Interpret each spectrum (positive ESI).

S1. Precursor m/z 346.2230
strong (>30%): 102.0919 [C5H12NO+]
medium (5-30%): 123.1173 [C9H15+] 346.2219 [precursor]
weak (<5%): 62.0609 72.0816 [C4H10N+] 81.0706 86.0609 [C4H8NO+] 86.0972 [C5H12N+] 98.1053 103.0952 128.1069 [C7H14NO+] 145.0497 162.0766 184.1694
Assignment: Likely formula C17H31NO6 ([M+H]+, ion C17H32NO6+). Confidence 0.97. tR 152 s.
Structure candidates for C17H31NO6 [M+H]+, most likely first: 0.16 CC1(C)CC(OC(=O)CCC(=O)OCCO)CC(C)(C)N1CCO (in silico); 0.05 CC1(C)CC(OCCOC(=O)CCC(=O)O)CC(C)(C)N1CCO (in silico); 0.79 not listed

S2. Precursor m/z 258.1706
strong (>30%): 58.0660 [C3H8N+] 102.0919 [C5H12NO+] 123.1172 [C9H15+] 202.1076 [C9H16NO4+ loss of C4H8] 258.1705 [precursor]
medium (5-30%): 62.0610 [C2H8NO+] 81.0706 [C6H9+] 90.0920 [C4H12NO+] 124.1206 143.0942 145.0499 [C6H9O4+] 193.1388 194.9408 212.9512
Assignment: Likely formula C13H23NO4 ([M+H]+, ion C13H24NO4+). Confidence 0.81. tR 151 s.

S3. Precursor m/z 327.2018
strong (>30%): 89.0604 [C4H9O2+ (*CCOCCO)] 98.9848 133.0863 [C6H13O3+ (*CCOCCOCCO)]
medium (5-30%): 107.0707 [C4H11O3+ (*OCCOCCO)] 123.1173 [C9H15+] 143.0945 174.9921 202.1080
weak (<5%): 81.0706 [C6H9+] 90.0636 145.0500 177.1128 [C8H17O4+ (*CCOCCOCCOCCO)]
Assignment: heptaethylene glycol, OCCOCCOCCOCCOCCOCCOCCO; C14H30O8, [M+H]+. No standard was run. Likely class: Organooxygen compounds. Confidence 0.91. tR 160 s.
Structure candidates for C14H30O8 [M+H]+, most likely first: 0.91 heptaethylene glycol, OCCOCCOCCOCCOCCOCCOCCO; 0.09 not listed

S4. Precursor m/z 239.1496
strong (>30%): 89.0604 [C4H9O2+] 133.0862 [C6H13O3+]
medium (5-30%): 72.0816 107.0708 [C4H11O3+] 179.0707 195.1231 [C8H19O5+ loss of C2H4O] 203.9121 233.9229
weak (<5%): 90.0636 95.0863 151.0968 177.1122 193.0497
Assignment: Likely formula C10H22O6 ([M+H]+, ion C10H23O6+). Confidence 0.92. tR 149 s.
Structure candidates for C10H22O6 [M+H]+, most likely first: 0.45 pentaethylene glycol, OCCOCCOCCOCCOCCO; 0.06 2-[2-[1-[2-(2-hydroxyethoxy)ethoxy]ethoxy]ethoxy]ethanol, CC(OCCOCCO)OCCOCCO; 0.04 4-[2-[2-(2-hydroxyethoxy)ethoxy]ethoxy]butane-1,3-diol, OCCOCCOCCOCC(O)CCO; 0.45 not listed

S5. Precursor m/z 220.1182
strong (>30%): 90.0556 [C3H8NO2+] 202.1077 [C9H16NO4+ loss of H2O]
medium (5-30%): 103.0758 [C5H11O2+] 116.0346 [C4H6NO3+] 117.0703 124.0761 [C7H10NO+ loss of C2H8O4] 142.0865 [C7H12NO2+ loss of C2H6O3] 159.0655 161.0600 172.9531 184.0972 [C9H14NO3+ loss of 2 H2O] 190.9647 193.0655 220.1173 [precursor]
Assignment: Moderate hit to pantothenic acid, CC(C)(CO)C(O)C(=O)NCCC(=O)O; C9H17NO5 as [M+H]+. The formula is firmer than the structure. tR 145 s.

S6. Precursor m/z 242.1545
strong (>30%): 91.0549 [C7H7+] 242.1542 [precursor]
medium (5-30%): 92.0582 134.0967 [C9H12N+] 150.0916 [C9H12NO+ loss of C7H8] 181.1015 [C14H13+ loss of C2H7NO]
weak (<5%): 74.0608
Assignment: Composition C16H20NO+; not identified further. Confidence 1.00. tR 178 s.

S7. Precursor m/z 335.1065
strong (>30%): 335.1063 [precursor]
medium (5-30%): 128.0531 [C6H10NS+] 160.0430 [C6H10NO2S+] 176.0709 [C10H10NO2+] 289.1008 [C15H17N2O2S+ loss of CH2O2]
weak (<5%): 67.8945 72.0816 100.0399 [C4H6NO2+] 102.0920 123.1172 159.0916 [C10H11N2+] 174.0585 [C7H12NO2S+] 202.1068 290.1037
Assignment: Tentative: Penicillin G (C16H18N2O4S, [M+H]+), c1ccc(CC(=O)NC2C(=O)N3C2SC(C)(C)C3C(=O)O)cc1, or a close isomer. Belongs to Organic acids and derivatives / Carboxylic acids and derivatives. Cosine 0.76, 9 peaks. tR 168 s.

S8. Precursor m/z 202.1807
strong (>30%): 142.1593 [C9H20N+ loss of C2H4O2] 202.1804 [precursor]
medium (5-30%): 100.1126 [C6H14N+] 155.9747 177.9569 179.9912 198.0025
weak (<5%): 142.1229 [C8H16NO+ loss of C3H8O] 143.1626 146.9616 147.9633 153.9575 178.9587 184.1694 [C11H22NO+ loss of H2O]
Assignment: Composition C11H24NO2+; not identified further. Confidence 0.95. tR 171 s.

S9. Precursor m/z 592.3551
strong (>30%): 73.0292 [C3H5O2+] 89.0603 [C4H9O2+] 133.0862 [C6H13O3+]
medium (5-30%): 87.0447 [C4H7O2+] 107.0707 [C4H11O3+] 177.1124 [C8H17O4+]
weak (<5%): 117.0551 130.0865 131.0705
Assignment: Likely formula C25H50O14 ([M+NH4]+, ion C25H54NO14+). Confidence 0.98. tR 178 s.
Structure candidates for C25H50O14 [M+NH4]+, most likely first: 0.19 O=COCCOCCOCCOCCOCCOCCOCCOCCOCCOCCOCCOCCO (in silico); 0.05 COC(=O)COCCOCCOCCOCCOCCOCCOCCOCCOCCOCCOCCO; 0.04 O=C(O)CCOCCOCCOCCOCCOCCOCCOCCOCCOCCOCCOCCO; 0.72 not listed

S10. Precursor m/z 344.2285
strong (>30%): 89.0604 [C4H9O2+ (*CCOCCO)] 133.0862 [C6H13O3+ (*CCOCCOCCO)]
medium (5-30%): 107.0707 [C4H11O3+ (*OCCOCCO)] 177.1125 [C8H17O4+ (*CCOCCOCCOCCO)]
weak (<5%): 90.0636 134.0895 202.1075
Assignment: heptaethylene glycol, OCCOCCOCCOCCOCCOCCOCCO; C14H30O8, [M+NH4]+. No standard was run. Likely class: Organooxygen compounds. Confidence 0.95. tR 158 s.
Structure candidates for C14H30O8 [M+NH4]+, most likely first: 0.95 heptaethylene glycol, OCCOCCOCCOCCOCCOCCOCCO; 0.05 not listed

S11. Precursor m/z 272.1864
strong (>30%): 58.0660 [C3H8N+] 123.1172 [C9H15+] 272.1860 [precursor]
medium (5-30%): 72.0816 [C4H10N+] 81.0705 [C6H9+] 84.0815 [C5H10N+] 115.0395 [C5H7O3+] 117.0703 [C9H9+] 133.0499 [C5H9O4+] 140.1436 [C9H18N+]
weak (<5%): 95.0860 124.1208 249.8675
Assignment: Likely formula C14H25NO4 ([M+H]+, ion C14H26NO4+). Confidence 0.96. tR 165 s.
Structure candidates for C14H25NO4 [M+H]+, most likely first: 0.25 COC(=O)CCC(=O)OC1CC(C)(C)NC(C)(C)C1; 0.23 CC1(C)CC(OC(=O)CCCC(=O)O)CC(C)(C)N1; 0.04 CC(CC(=O)OC1CC(C)(C)NC(C)(C)C1)C(=O)O; 0.48 not listed

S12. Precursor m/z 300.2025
strong (>30%): 89.0604 [C4H9O2+] 102.0919 133.0862 [C6H13O3+]
medium (5-30%): 72.0816 81.0706 [C6H9+] 107.0709 [C4H11O3+] 123.1172 [C9H15+] 143.0943 177.1128 202.1075 [C9H16NO4+ loss of C3H14O3] 253.8809 276.8993 283.1758 [C12H27O7+ loss of NH3]
weak (<5%): 145.0499 [C6H9O4+]
Assignment: Composition C12H30NO7+; not identified further. Confidence 1.00. tR 156 s.

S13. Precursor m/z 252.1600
strong (>30%): 98.9848 147.0807 [C10H11O+] 175.0757 [C11H11O2+ loss of C3H11NO] 193.0863 [C11H13O3+ loss of C3H9N] 252.1609 [precursor]
medium (5-30%): 60.0817 [C3H10N+] 81.0707 [C6H9+] 95.0861 [C7H11+] 104.1076 [C5H14NO+] 117.0703 [C9H9+] 121.1016 [C9H13+] 192.0757 193.0506 229.9273
Assignment: Composition C14H22NO3+; not identified further. Confidence 0.91. tR 157 s.

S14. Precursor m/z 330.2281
strong (>30%): 116.1074 [C6H14NO+] 123.1171 [C9H15+]
medium (5-30%): 76.0764 [C3H10NO+] 98.9847 117.1107 330.2279 [precursor]
weak (<5%): 72.0815 81.0706 115.0393 142.1228 [C8H16NO+]
Assignment: Likely formula C17H31NO5 ([M+H]+, ion C17H32NO5+). Likely class: Fatty Acyls. Confidence 0.96. tR 171 s.
Structure candidates for C17H31NO5 [M+H]+, most likely first: 0.09 COCCN1C(C)(C)CC(OC(=O)CCCC(=O)O)CC1(C)C (in silico); 0.06 COCCN1C(C)(C)CC(OC(=O)CCC(=O)OC)CC1(C)C (in silico); 0.85 not listed

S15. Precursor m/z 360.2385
strong (>30%): 72.0816 [C4H10N+] 102.0919 [C5H12NO+] 123.1172 [C9H15+] 146.1178 [C7H16NO2+] 360.2385 [precursor]
medium (5-30%): 58.0660 [C3H8N+] 81.0706 [C6H9+] 98.1063 106.0868 [C4H12NO2+] 116.1076 [C6H14NO+] 159.0655 [C7H11O4+] 202.1074 [C9H16NO4+]
weak (<5%): 86.0972 [C5H12N+] 115.0394 [C5H7O3+]
Assignment: Likely formula C18H33NO6 ([M+H]+, ion C18H34NO6+). Confidence 0.94. tR 167 s.
Structure candidates for C18H33NO6 [M+H]+, most likely first: 0.04 COC(=O)CCC(=O)OC1CC(C)(C)N(OCC(C)(C)O)C(C)(C)C1; 0.03 CC(C)(O)CON1C(C)(C)CC(OC(=O)CCCC(=O)O)CC1(C)C; 0.03 CC1(C)CC(O)CC(C)(C)N1CCOCCOC(=O)CCCC(=O)O (in silico); 0.90 not listed

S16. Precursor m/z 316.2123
strong (>30%): 102.0919 [C5H12NO+]
medium (5-30%): 58.0660 [C3H8N+] 72.0816 [C4H10N+] 81.0708 [C6H9+] 90.0918 [C4H12NO+] 99.0922 115.0869 123.1172 [C9H15+] 140.1434 [C9H18N+] 202.1076 [C9H16NO4+] 216.1239 [C10H18NO4+] 298.9660 316.2132 [precursor]
weak (<5%): 115.0397 [C5H7O3+]
Assignment: Likely formula C16H29NO5 ([M+H]+, ion C16H30NO5+). Likely class: Fatty Acyls. Confidence 0.93. tR 168 s.
Structure candidates for C16H29NO5 [M+H]+, most likely first: 0.50 COC(=O)CCC(=O)OCCN1C(C)(C)CC(O)CC1(C)C; 0.06 C=C(CC(=O)OC)OOCCN1C(C)(C)CC(O)CC1(C)C; 0.44 not listed

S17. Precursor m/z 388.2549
strong (>30%): 89.0603 [C4H9O2+ (*CCOCCO)] 133.0862 [C6H13O3+ (*CCOCCOCCO)]
medium (5-30%): 107.0707 [C4H11O3+ (*OCCOCCO)] 177.1124 [C8H17O4+ (*CCOCCOCCOCCO)]
weak (<5%): 87.0447 90.0636 134.0895
Assignment: Octaethylene glycol, OCCOCCOCCOCCOCCOCCOCCOCCO; C16H34O9, [M+NH4]+. No standard was run. Confidence 0.91. tR 161 s.
Structure candidates for C16H34O9 [M+NH4]+, most likely first: 0.91 Octaethylene glycol, OCCOCCOCCOCCOCCOCCOCCOCCO; 0.09 not listed

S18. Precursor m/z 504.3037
strong (>30%): 73.0292 [C3H5O2+] 89.0604 [C4H9O2+] 133.0862 [C6H13O3+]
medium (5-30%): 87.0448 [C4H7O2+] 107.0708 [C4H11O3+] 177.1126 [C8H17O4+]
weak (<5%): 117.0551 [C5H9O3+] 130.0865 134.0895
Assignment: Likely formula C21H42O12 ([M+NH4]+, ion C21H46NO12+). Likely class: Carboxylic acids and derivatives. Confidence 0.93. tR 175 s.

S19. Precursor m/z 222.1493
strong (>30%): 58.0660 [C3H8N+] 89.0604 119.0495 [C8H7O+] 163.0392 163.0756 [C10H11O2+ loss of C3H9N] 178.1229 [C11H16NO+ loss of C2H4O] 222.1470
medium (5-30%): 59.0500 [C3H7O+] 87.0447 [C4H7O2+] 91.0547 [C7H7+] 103.0759 [C5H11O2+] 135.0443 [C8H7O2+ loss of C5H13N] 149.0235 179.1265
Assignment: Composition C13H20NO2+; not identified further. Confidence 0.93. tR 161 s.

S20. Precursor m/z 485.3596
strong (>30%): 102.0919 [C5H12NO+] 184.1700 [C11H22NO+] 485.3591 [precursor]
medium (5-30%): 128.1073 [C7H14NO+] 185.1734 202.1078 [C9H16NO4+] 302.1965 [C15H28NO5+] 385.2701 [C20H37N2O5+]
weak (<5%): 84.0813 103.0951 123.1173 [C9H15+] 345.2389 [C17H33N2O5+]
Assignment: Likely formula C26H48N2O6 ([M+H]+, ion C26H49N2O6+). Likely class: Piperidines. Confidence 0.98. tR 147 s.
Structure candidates for C26H48N2O6 [M+H]+, most likely first: 0.49 CC1(C)CC(OC(=O)CCC(=O)OC2CC(C)(C)N(CCO)C(C)(C)C2)CC(C)(C)N1CCO; 0.05 CCON1C(C)(C)CC(OC(=O)CCC(=O)OC2CC(C)(C)N(OCC)C(C)(C)C2)CC1(C)C; 0.46 not listed

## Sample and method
Species: Mus musculus
Acquired on: Q Exactive Plus
Treatment: acetamiprid
Material: cells
Strain: Neuro-2a
Study: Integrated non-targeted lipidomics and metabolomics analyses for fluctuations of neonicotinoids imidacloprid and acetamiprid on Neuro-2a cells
